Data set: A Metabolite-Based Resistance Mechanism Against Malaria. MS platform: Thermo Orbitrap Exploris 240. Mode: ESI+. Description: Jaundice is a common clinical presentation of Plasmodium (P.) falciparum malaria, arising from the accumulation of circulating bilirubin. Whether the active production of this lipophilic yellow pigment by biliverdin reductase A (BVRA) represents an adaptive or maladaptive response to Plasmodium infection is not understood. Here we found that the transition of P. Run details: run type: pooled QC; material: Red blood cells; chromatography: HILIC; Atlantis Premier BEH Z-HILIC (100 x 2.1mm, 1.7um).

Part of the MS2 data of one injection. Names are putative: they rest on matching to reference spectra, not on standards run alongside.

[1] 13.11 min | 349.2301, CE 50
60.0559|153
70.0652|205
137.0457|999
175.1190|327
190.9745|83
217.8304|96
Peaks explained: 175.1190 C6H15N4O2+, 137.0457 C5H5N4O+. Ion formula C12H29N8O4+; adduct and structure open. Likely class: Carboxylic acids and derivatives. (p = 0.98).
Possible structures for C6H14N4O2 [2M+H]+ (probability): Arginine, NC(N)=NCCCC(N)C(=O)O, p=30%; other, p=70%

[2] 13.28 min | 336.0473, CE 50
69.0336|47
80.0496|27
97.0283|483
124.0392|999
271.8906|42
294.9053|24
nicotinate mononucleotide, O=C([O-])c1ccc[n+](C2OC(COP(=O)(O)O)C(O)C2O)c1; C11H14NO9P, [M+H]+. No standard was run. Likely class: Pyrimidine nucleotides. (p = 0.95).
Possible structures for C11H14NO9P [M+H]+ (probability): nicotinate mononucleotide, O=C([O-])c1ccc[n+](C2OC(COP(=O)(O)O)C(O)C2O)c1, p=95%; other, p=5%

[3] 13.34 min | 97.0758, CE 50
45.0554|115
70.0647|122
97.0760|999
Ion formula C5H9N2+; adduct and structure open. (p = 1.00)

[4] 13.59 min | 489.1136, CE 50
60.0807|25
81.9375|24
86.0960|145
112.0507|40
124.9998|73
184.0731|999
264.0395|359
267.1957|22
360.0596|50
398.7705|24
Marker ions: 184.0731 phosphocholine head group. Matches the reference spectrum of Citicoline. Formula C14H27N4O11P2, ion [M]+, structure C[N+](C)(C)CCOP(=O)(O)OP(=O)(O)OCC1OC(n2ccc(N)nc2=O)C(O)C1O. Compound class: Nucleosides, nucleotides, and analogues > Pyrimidine nucleotides.

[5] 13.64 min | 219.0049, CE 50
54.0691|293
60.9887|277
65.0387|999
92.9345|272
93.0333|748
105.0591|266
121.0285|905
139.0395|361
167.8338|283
Main product ions: 139.0395 C7H7O3+, 121.0285 C7H5O2+, 93.0333 C6H5O+, 65.0387 C5H5+. Ion formula C7H8O6P+; adduct and structure open. (p = 0.99)

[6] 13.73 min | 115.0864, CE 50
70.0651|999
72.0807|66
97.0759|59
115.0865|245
Main product ions: 72.0807 C4H10N+, 70.0651 C4H8N+. Ion formula C5H11N2O+; adduct and structure open. Likely class: Carboxylic acids and derivatives. (p = 1.00).
Possible structures (probability): 3-aminopiperidin-2-one, NC1CCCNC1=O as [M+H]+, p=34%; Ornithine, NCCCC(N)C(=O)O as [M+H-H2O]+, p=28%; prolinamide, NC(=O)C1CCCN1 as [M+H]+, p=7%; other, p=31%

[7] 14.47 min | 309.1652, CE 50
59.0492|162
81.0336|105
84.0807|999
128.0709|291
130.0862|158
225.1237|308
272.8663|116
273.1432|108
Assigned ions: 225.1237 C11H17N2O3+, 130.0862 C6H12NO2+, 128.0709 C6H10NO2+, 84.0807 C5H10N+. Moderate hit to fructosyl-lysine, NC(CCCCNCC(=O)C(O)C(O)C(O)CO)C(=O)O; C12H24N2O7 as [M+H]+. The formula is firmer than the structure. Class: Organic acids and derivatives / Carboxylic acids and derivatives.

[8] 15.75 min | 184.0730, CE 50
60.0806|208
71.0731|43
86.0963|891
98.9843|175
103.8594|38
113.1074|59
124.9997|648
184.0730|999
Fragment formulas: 124.9997 C2H6O4P+, 98.9843 H4O4P+, 86.0963 C5H12N+, 60.0806 C3H10N+. Phosphocholine, C[N+](C)(C)CCOP(=O)([O-])O; C5H15NO4P, [M]+. No standard was run. (p = 0.97).
Possible structures for C5H14NO4P [M]+ (probability): Phosphocholine, C[N+](C)(C)CCOP(=O)([O-])O, p=97%; other, p=3%

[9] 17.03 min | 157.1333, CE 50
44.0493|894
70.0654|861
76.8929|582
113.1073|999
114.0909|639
Fragments: 113.1073 C6H13N2+, 44.0493 C2H6N+. Ion C8H17N2O+, likely [M+H]+ of C8H16N2O; structure open. (p = 0.93).
Possible structures for C8H16N2O [M+H]+ (probability): 4-[2-(aziridin-1-yl)ethyl]morpholine, C1CN(CCN2CC2)CCO1, p=15%; other, p=85%

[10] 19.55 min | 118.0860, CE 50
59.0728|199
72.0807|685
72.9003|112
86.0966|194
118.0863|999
Ion formula C5H12NO2+; adduct and structure open. Likely class: Carboxylic acids and derivatives. (p = 1.00)
